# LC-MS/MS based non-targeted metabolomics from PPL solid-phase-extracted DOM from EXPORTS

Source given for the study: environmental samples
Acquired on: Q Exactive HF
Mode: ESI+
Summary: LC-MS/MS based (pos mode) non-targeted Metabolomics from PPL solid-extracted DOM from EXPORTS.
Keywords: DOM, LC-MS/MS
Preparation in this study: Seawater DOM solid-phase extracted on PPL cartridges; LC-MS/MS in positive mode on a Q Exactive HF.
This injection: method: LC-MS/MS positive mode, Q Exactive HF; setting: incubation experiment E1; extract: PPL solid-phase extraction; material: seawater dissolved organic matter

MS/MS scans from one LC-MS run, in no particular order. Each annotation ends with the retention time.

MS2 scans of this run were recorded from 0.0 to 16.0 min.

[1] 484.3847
BIG PEAKS: [57.0706 [C4H9+], 71.0863 [C5H11+], 74.0970, 85.1017 [C6H13+], 89.0602 [C4H9O2+], 133.0862 [C6H13O3+]]
MID-SIZE PEAKS: [73.0654 [C4H9O+], 141.1636 [C10H21+], 177.1126 [C8H17O4+], 219.2147]
SMALL PEAKS: [54.0671, 58.9051, 67.0115, 83.0859, 87.0449, 229.2148, 303.3382, 329.2663]
Which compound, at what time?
Ion formula C24H54NO8+; adduct and structure open. (p = 0.92). Observed at 9.92 min.

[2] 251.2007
BIG PEAKS: [57.0342, 57.0706 [C4H9+], 83.0862 [C6H11+], 95.0860 [C7H11+], 97.0654 [C6H9O+], 109.1016 [C8H13+], 121.1015 [C9H13+], 125.0599, 135.1169 [C10H15+], 139.0756 [C8H11O2+], 191.1796 [C14H23+ loss of C2H4O2], 195.1378 [C12H19O2+ loss of C4H8], 251.2007 [precursor]]
MID-SIZE PEAKS: [69.0704 [C5H9+], 81.0706 [C6H9+], 107.0856 [C8H11+], 113.0602, 153.0915 [C9H13O2+ loss of C7H14]]
Annotation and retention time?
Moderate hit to Sclareolide, CC1(C)CCCC2(C)C1CCC1(C)OC(=O)CC12; C16H26O2 as [M+H]+. The formula is firmer than the structure. Observed at 10.16 min.

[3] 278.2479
BIG PEAKS: [67.0549 [C5H7+], 81.0705 [C6H9+], 93.0704 [C7H9+], 95.0860 [C7H11+], 107.0859 [C8H11+], 109.1017 [C8H13+], 121.1012 [C9H13+], 135.1173 [C10H15+], 243.2106, 261.2217 [C18H29O+ loss of NH3]]
MID-SIZE PEAKS: [69.0704 [C5H9+], 123.1173 [C9H15+], 149.1328 [C11H17+], 159.1167, 163.1479 [C12H19+], 173.1326, 177.1636 [C13H21+], 278.2487 [precursor]]
Which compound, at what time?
Ion formula C18H32NO+; adduct and structure open. Class: Fatty Acyls. (p = 0.98). Observed at 10.43 min.

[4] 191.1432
BIG PEAKS: [191.1431 [precursor]]
MID-SIZE PEAKS: [57.0706 [C4H9+], 93.0703 [C7H9+ loss of C6H10O], 107.0857 [C8H11+ loss of C5H8O], 121.1017 [C9H13+ loss of C4H6O], 135.1167 [C10H15+ loss of C3H4O], 163.1116 [C11H15O+ loss of C2H4]]
SMALL PEAKS: [55.0551 [C4H7+], 69.0703 [C5H9+], 81.0703 [C6H9+], 109.1017 [C8H13+ loss of C5H6O], 121.0653 [C8H9O+ loss of C5H10], 135.0807 [C9H11O+ loss of C4H8], 145.1013 [C11H13+ loss of C2H6O], 150.0265, 168.0570, 173.0960, 175.1134]
Annotation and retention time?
Ion formula C13H19O+; adduct and structure open. (p = 0.99). Observed at 10.26 min.

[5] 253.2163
BIG PEAKS: [57.0706 [C4H9+], 67.0549 [C5H7+], 69.0343 [C4H5O+], 69.0705 [C5H9+], 71.0862 [C5H11+], 81.0705 [C6H9+], 83.0862 [C6H11+], 95.0861 [C7H11+], 109.1016 [C8H13+], 123.1175 [C9H15+]]
MID-SIZE PEAKS: [55.0550 [C4H7+], 97.1018 [C7H13+], 111.1171 [C8H15+], 121.1014 [C9H13+], 135.1171 [C10H15+], 137.1326 [C10H17+], 197.1168, 217.1950 [C16H25+ loss of 2 H2O]]
Which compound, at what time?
Ion formula C16H29O2+; adduct and structure open. (p = 1.00). Observed at 10.11 min.

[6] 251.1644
BIG PEAKS: [57.0706 [C4H9+], 129.0703 [C10H9+], 144.0932 [C11H12+•], 153.0911 [C9H13O2+ loss of C6H10O], 172.0882 [C12H12O+•], 251.1649 [precursor]]
MID-SIZE PEAKS: [69.0707 [C5H9+], 81.0705 [C6H9+], 83.0863 [C6H11+], 95.0862 [C7H11+], 107.0860 [C8H11+], 109.1015 [C8H13+], 121.1016 [C9H13+], 123.0806 [C8H11O+], 135.1169 [C10H15+], 173.0967 [C12H13O+ loss of C3H10O2], 191.1796, 195.1020 [C11H15O3+ loss of C4H8]]
Which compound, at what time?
Ion formula C15H23O3+; adduct and structure open. (p = 0.99). Observed at 10.20 min.

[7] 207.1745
BIG PEAKS: [67.0549 [C5H7+], 81.0705 [C6H9+], 95.0860 [C7H11+], 107.0859 [C8H11+], 109.1016 [C8H13+ loss of C6H10O], 119.0858 [C9H11+ loss of C5H12O], 133.1013 [C10H13+ loss of C4H10O], 147.1169 [C11H15+ loss of C3H8O], 189.1639 [C14H21+ loss of H2O], 207.1745 [precursor]]
MID-SIZE PEAKS: [57.0706 [C4H9+], 85.0654 [C5H9O+], 93.0704 [C7H9+], 105.0702 [C8H9+], 115.9644, 121.1014 [C9H13+ loss of C5H10O], 123.1171 [C9H15+ loss of C5H8O], 163.1483 [C12H19+ loss of C2H4O]]
Annotation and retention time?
Ion formula C14H23O+; adduct and structure open. (p = 1.00). Observed at 9.80 min.

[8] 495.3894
BIG PEAKS: [74.0971, 89.0602 [C4H9O2+], 133.0862 [C6H13O3+]]
MID-SIZE PEAKS: [57.0707 [C4H9+], 71.0861 [C5H11+], 75.1000, 154.1232, 171.1500, 177.1128 [C8H17O4+], 186.8979, 311.7043]
What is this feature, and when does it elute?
Ion C26H55O8+, likely [M+H]+ of C26H54O8; structure open. (p = 0.91). Observed at 10.38 min.
Possible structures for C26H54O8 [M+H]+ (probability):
  Dodecylheptaglycol, CCCCCCCCCCCCOCCOCCOCCOCCOCCOCCOCCO, p=48%
  not listed, p=52%

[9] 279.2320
BIG PEAKS: [57.0706 [C4H9+], 67.0549 [C5H7+], 69.0706 [C5H9+], 81.0705 [C6H9+], 83.0861 [C6H11+], 93.0704 [C7H9+], 95.0860 [C7H11+], 107.0859 [C8H11+], 109.1016 [C8H13+], 121.1015 [C9H13+], 135.1173 [C10H15+], 149.0234, 251.1436, 264.1571]
MID-SIZE PEAKS: [79.0548 [C6H7+], 123.1170 [C9H15+], 219.0572, 279.2316 [precursor]]
Annotation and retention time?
Ion formula C18H31O2+; adduct and structure open. (p = 1.00). Observed at 10.36 min.

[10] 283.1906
BIG PEAKS: [109.1015 [C8H13+], 195.1381 [C12H19O2+ loss of C4H8O2]]
MID-SIZE PEAKS: [57.0706 [C4H9+], 87.0810 [C5H11O+], 95.0860 [C7H11+], 111.0809 [C7H11O+], 125.0963 [C8H13O+], 135.0806 [C9H11O+], 137.0962 [C9H13O+], 139.0755 [C8H11O2+], 149.1326 [C11H17+], 151.1483 [C11H19+], 167.1431 [C11H19O+], 191.1432 [C13H19O+ loss of C3H8O3], 193.1589 [C13H21O+ loss of C3H6O3]]
SMALL PEAKS: [83.0860, 107.0860 [C8H11+], 175.1483 [C13H19+]]
Annotation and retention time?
Ion C16H27O4+, likely [M+H]+ of C16H26O4; structure open. (p = 0.95). Observed at 9.71 min.

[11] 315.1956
BIG PEAKS: [187.1118 [C13H15O+], 315.1956 [precursor]]
MID-SIZE PEAKS: [147.0806 [C10H11O+], 171.0805 [C12H11O+], 199.1119 [C14H15O+], 213.1275 [C15H17O+], 227.1432 [C16H19O+ loss of C4H8O2], 269.1899]
SMALL PEAKS: [131.0856 [C10H11+], 145.0648 [C10H9O+], 209.1327 [C16H17+]]
Identity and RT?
Neutral formula C20H26O3 ([M+H]+); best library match 1,4a-dimethyl-9-oxo-7-propan-2-yl-3,4,10,10a-tetrahydro-2H-phenanthrene-1-carboxylic acid, SMILES CC(C)c1ccc2c(c1)C(=O)CC1C(C)(C(=O)O)CCCC21C. Observed at 9.78 min.

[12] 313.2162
BIG PEAKS: [115.0757 [C6H11O2+], 147.1170 [C11H15+], 169.1013 [C13H13+], 171.1171 [C13H15+], 173.1327 [C13H17+], 211.1483 [C16H19+], 225.1640 [C17H21+ loss of C4H8O2], 267.2109 [C20H27+ loss of CH2O2]]
MID-SIZE PEAKS: [69.0706 [C5H9+], 95.0861 [C7H11+], 131.0856 [C10H11+], 157.1014 [C12H13+], 183.1170 [C14H15+], 185.1327 [C14H17+], 187.1484 [C14H19+], 197.1327 [C15H17+], 295.2053, 313.2163 [precursor]]
Identity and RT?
Ion formula C21H29O2+; adduct and structure open. (p = 1.00). Observed at 10.48 min.

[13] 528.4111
BIG PEAKS: [57.0705 [C4H9+], 71.0861 [C5H11+], 74.0971, 85.1016 [C6H13+], 89.0602 [C4H9O2+], 133.0860 [C6H13O3+]]
MID-SIZE PEAKS: [73.0655 [C4H9O+], 80.9485, 87.0447 [C4H7O2+], 177.1122 [C8H17O4+], 218.8904, 218.9156]
SMALL PEAKS: [71.0824, 76.9872 [CHO4+], 85.0966, 230.0277, 372.1428]
Annotation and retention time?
Ion formula C26H58NO9+; adduct and structure open. (p = 0.96). Observed at 9.91 min.

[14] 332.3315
BIG PEAKS: [58.0658 [C3H8N+], 91.0548 [C7H7+], 240.2685 [C16H34N+ loss of C7H8], 332.3314 [precursor]]
MID-SIZE PEAKS: [81.0704 [C6H9+], 121.1014 [C9H13+], 218.8070]
SMALL PEAKS: [67.0551, 69.0705, 83.0860, 93.0705 [C7H9+], 95.0860, 107.0856, 135.1165, 145.1027, 149.1329, 240.2949]
Annotation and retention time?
[M]+ of C23H42N: Benzyl-dimethyl-tetradecylammonium, CCCCCCCCCCCCCC[N+](C)(C)Cc1ccccc1, or an isomer much like it. (p = 0.95). Observed at 9.72 min.
Possible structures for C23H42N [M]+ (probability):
  Benzyl-dimethyl-tetradecylammonium, CCCCCCCCCCCCCC[N+](C)(C)Cc1ccccc1, p=95%
  not listed, p=5%

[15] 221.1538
BIG PEAKS: [57.0706 [C4H9+], 69.0705 [C5H9+], 83.0861 [C6H11+], 107.0859 [C8H11+], 109.1016 [C8H13+], 111.0808 [C7H11O+], 121.0651 [C8H9O+], 133.1014 [C10H13+ loss of C4H8O2], 137.0962 [C9H13O+ loss of C5H8O], 153.0911 [C9H13O2+ loss of C5H8], 165.0911 [C10H13O2+ loss of C4H8], 175.1483 [C13H19+ loss of CH2O2], 193.1589 [C13H21O+ loss of CO], 221.1539 [precursor]]
MID-SIZE PEAKS: [81.0704 [C6H9+], 119.0860 [C9H11+], 135.0805 [C9H11O+ loss of C5H10O], 151.1118 [C10H15O+ loss of C4H6O]]
What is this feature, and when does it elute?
Ion formula C14H21O2+; adduct and structure open. (p = 1.00). Observed at 10.43 min.

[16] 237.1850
BIG PEAKS: [57.0706 [C4H9+], 83.0861 [C6H11+], 85.0290 [C4H5O2+], 121.1015 [C9H13+], 123.1171 [C9H15+], 125.0598 [C7H9O2+], 181.1225 [C11H17O2+ loss of C4H8], 237.1849 [precursor]]
MID-SIZE PEAKS: [55.0549 [C4H7+], 69.0705 [C5H9+], 81.0705 [C6H9+], 95.0860 [C7H11+], 97.1016 [C7H13+], 109.1016 [C8H13+], 135.1171 [C10H15+], 139.1117 [C9H15O+ loss of C6H10O], 151.1119 [C10H15O+ loss of C5H10O], 219.2105]
Annotation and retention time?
Ion C15H25O2+, likely [M+H]+ of C15H24O2; structure open. (p = 0.77). Observed at 9.86 min.

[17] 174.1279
BIG PEAKS: [132.0809 [C9H10N+ loss of C3H6], 146.0965 [C10H12N+ loss of C2H4], 174.1278 [precursor]]
MID-SIZE PEAKS: [118.0654 [C8H8N+ loss of C4H8], 133.9303, 134.0968 [C9H12N+ loss of C3H4], 145.0890 [C10H11N+•], 151.9408, 159.1046 [C11H13N+•]]
SMALL PEAKS: [57.0705 [C4H9+], 92.9039, 94.0654, 106.0654 [C7H8N+ loss of C5H8], 125.0732, 131.0729, 144.0811 [C10H10N+ loss of C2H6], 150.9412, 158.0965 [C11H12N+ loss of CH4]]
What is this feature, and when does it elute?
Ion formula C12H16N+; adduct and structure open. (p = 1.00). Observed at 9.90 min.

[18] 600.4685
BIG PEAKS: [89.0603 [C4H9O2+], 133.0862 [C6H13O3+]]
MID-SIZE PEAKS: [74.0969, 87.0447 [C4H7O2+], 177.1122 [C8H17O4+], 220.2414]
SMALL PEAKS: [57.0707, 59.0497, 71.0862]
What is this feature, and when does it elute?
Ion formula C30H66NO10+; adduct and structure open. (p = 0.99). Observed at 10.36 min.

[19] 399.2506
BIG PEAKS: [55.0549 [C4H7+], 57.0706 [C4H9+], 83.0861 [C6H11+], 101.0965 [C6H13O+], 199.0731 [C6H16O5P+]]
MID-SIZE PEAKS: [59.0498 [C3H7O+], 74.0970, 98.9846 [H4O4P+], 143.0107 [C2H8O5P+], 299.1617]
SMALL PEAKS: [125.0001 [C2H6O4P+]]
Which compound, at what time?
Level 2: Tri(butoxyethyl)phosphate | C18H39O7P | [M+H]+ | CCCCOCCOP(=O)(OCCOCCCC)OCCOCCCC. Observed at 10.08 min.

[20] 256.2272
BIG PEAKS: [55.0550 [C4H7+], 67.0549 [C5H7+], 69.0706 [C5H9+], 81.0705 [C6H9+], 83.0861 [C6H11+], 95.0861 [C7H11+], 97.1017 [C7H13+], 109.1015 [C8H13+], 121.1015 [C9H13+], 123.1173 [C9H15+], 203.1795 [C15H23+ loss of 2 H2O + NH3]]
MID-SIZE PEAKS: [57.0705 [C4H9+], 71.0861 [C5H11+], 93.0701 [C7H9+], 111.1170 [C8H15+], 119.0856 [C9H11+], 147.1168, 221.1897]
Annotation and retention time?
Ion formula C15H30NO2+; adduct and structure open. (p = 1.00). Observed at 9.77 min.

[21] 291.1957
BIG PEAKS: [249.1852 [C16H25O2+ loss of C2H2O], 291.1972 [precursor]]
MID-SIZE PEAKS: [57.0706 [C4H9+], 80.9483, 89.0601, 129.0699 [C10H9+], 130.0778, 131.0859 [C10H11+], 210.0045, 212.0024, 217.9713, 233.1533, 262.0988, 263.1430]
SMALL PEAKS: [85.1018 [C6H13+], 93.0704 [C7H9+], 95.0860 [C7H11+], 161.0962 [C11H13O+]]
Identity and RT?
Ion C18H27O3+, likely [M+H]+ of C18H26O3; structure open. (p = 0.91). Observed at 9.77 min.
Possible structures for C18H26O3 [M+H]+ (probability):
  Inocoterone acetate, CCC1=C2CCC3(C)C(OC(C)=O)CCC3C2CCC1=O, p=46%
  CCCC1=C2CCC3C(OC(C)=O)CCC3C2CCC1=O, p=6%
  COc1cc(C)c(OC(C)=O)c2c1C(C)CCC2C(C)C, p=5%
  C=C1CCCC(C)(C)C1CC=C(C=O)C=C(C)OC(C)=O, p=4%
  not listed, p=39%

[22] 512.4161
BIG PEAKS: [57.0706 [C4H9+], 71.0862 [C5H11+], 74.0971, 89.0603 [C4H9O2+], 133.0861 [C6H13O3+]]
MID-SIZE PEAKS: [59.0499 [C3H7O+], 73.0654 [C4H9O+], 85.1017 [C6H13+], 177.1125 [C8H17O4+], 183.1624]
SMALL PEAKS: [87.0448 [C4H7O2+], 97.1018, 117.0915 [C6H13O2+]]
What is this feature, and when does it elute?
Ion formula C26H58NO8+; adduct and structure open. (p = 1.00). Observed at 10.48 min.

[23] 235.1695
BIG PEAKS: [57.0706 [C4H9+], 179.1068 [C11H15O2+ loss of C4H8], 235.1694 [precursor]]
MID-SIZE PEAKS: [67.0549 [C5H7+], 69.0705 [C5H9+], 81.0705 [C6H9+], 95.0861 [C7H11+], 109.1016 [C8H13+], 121.1015 [C9H13+], 133.1015 [C10H13+], 217.1954]
SMALL PEAKS: [55.0549 [C4H7+], 83.0861 [C6H11+], 93.0704 [C7H9+], 123.1169 [C9H15+], 135.1172 [C10H15+], 147.1171 [C11H15+ loss of C4H8O2], 161.1328 [C12H17+ loss of C3H6O2]]
Which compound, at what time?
Ion C15H23O2+, likely [M+H]+ of C15H22O2; structure open. (p = 0.98). Observed at 10.16 min.
Possible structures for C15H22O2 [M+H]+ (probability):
  3,5-Ditert-butyl-4-hydroxybenzaldehyde, CC(C)(C)c1cc(C=O)cc(C(C)(C)C)c1O, p=11%
  3,5-Di-tert-butylsalicylaldehyde, CC(C)(C)c1cc(C=O)c(O)c(C(C)(C)C)c1, p=11%
  3,5-Di-tert-butylbenzoic acid, CC(C)(C)c1cc(C(=O)O)cc(C(C)(C)C)c1, p=4%
  not listed, p=74%

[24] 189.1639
BIG PEAKS: [105.0703 [C8H9+ loss of C6H12], 119.0858 [C9H11+ loss of C5H10], 133.1014 [C10H13+ loss of C4H8], 147.1170 [C11H15+ loss of C3H6], 189.1639 [precursor]]
MID-SIZE PEAKS: [67.0549 [C5H7+], 79.0549 [C6H7+], 81.0705 [C6H9+], 91.0547 [C7H7+ loss of C7H14], 93.0705 [C7H9+ loss of C7H12], 95.0861 [C7H11+ loss of C7H10], 107.0859 [C8H11+ loss of C6H10], 109.1014 [C8H13+ loss of C6H8], 121.1015 [C9H13+ loss of C5H8], 161.1328 [C12H17+ loss of C2H4], 168.0551, 171.1166]
SMALL PEAKS: [69.0705 [C5H9+]]
Identity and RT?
Ion formula C14H21+; adduct and structure open. (p = 1.00). Observed at 9.81 min.

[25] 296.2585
BIG PEAKS: [57.0706 [C4H9+], 109.1016 [C8H13+], 127.1120 [C8H15O+], 169.1225 [C10H17O2+]]
MID-SIZE PEAKS: [67.0549 [C5H7+], 69.0706 [C5H9+], 81.0705 [C6H9+], 93.0703 [C7H9+], 95.0860 [C7H11+], 107.0859 [C8H11+], 119.0859 [C9H11+], 123.1173 [C9H15+], 135.1170 [C10H15+], 137.0963 [C9H13O+], 153.1277 [C10H17O+], 279.2320 [C18H31O2+ loss of NH3]]
SMALL PEAKS: [79.0547 [C6H7+], 261.2214 [C18H29O+ loss of H2O + NH3]]
Identity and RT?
Ion formula C18H34NO2+; adduct and structure open. (p = 0.99). Observed at 9.87 min.

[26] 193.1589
BIG PEAKS: [95.0860 [C7H11+ loss of C6H10O], 107.0859 [C8H11+ loss of C5H10O], 109.1016 [C8H13+ loss of C5H8O], 123.0807 [C8H11O+ loss of C5H10], 137.0962 [C9H13O+ loss of C4H8], 193.1588 [precursor]]
MID-SIZE PEAKS: [57.0706 [C4H9+], 69.0706 [C5H9+], 81.0705 [C6H9+], 83.0861 [C6H11+], 85.1017 [C6H13+], 93.0704 [C7H9+], 105.0701 [C8H9+ loss of C5H12O], 109.0651 [C7H9O+ loss of C6H12], 119.0858 [C9H11+ loss of C4H10O], 133.1013 [C10H13+ loss of C3H8O], 135.1170 [C10H15+ loss of C3H6O], 175.1484 [C13H19+ loss of H2O]]
Which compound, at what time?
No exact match. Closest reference: 2,4,7,9-Tetramethyl-5-decyne-4,7-diol, CC(C)CC(C)(O)C#CC(C)(O)CC(C)C ([M+H-H2O]+ 209.1900), shifted by -16.0313 (-CH4). Ion formula C13H21O+. The formula is firmer than the structure. Observed at 9.81 min.
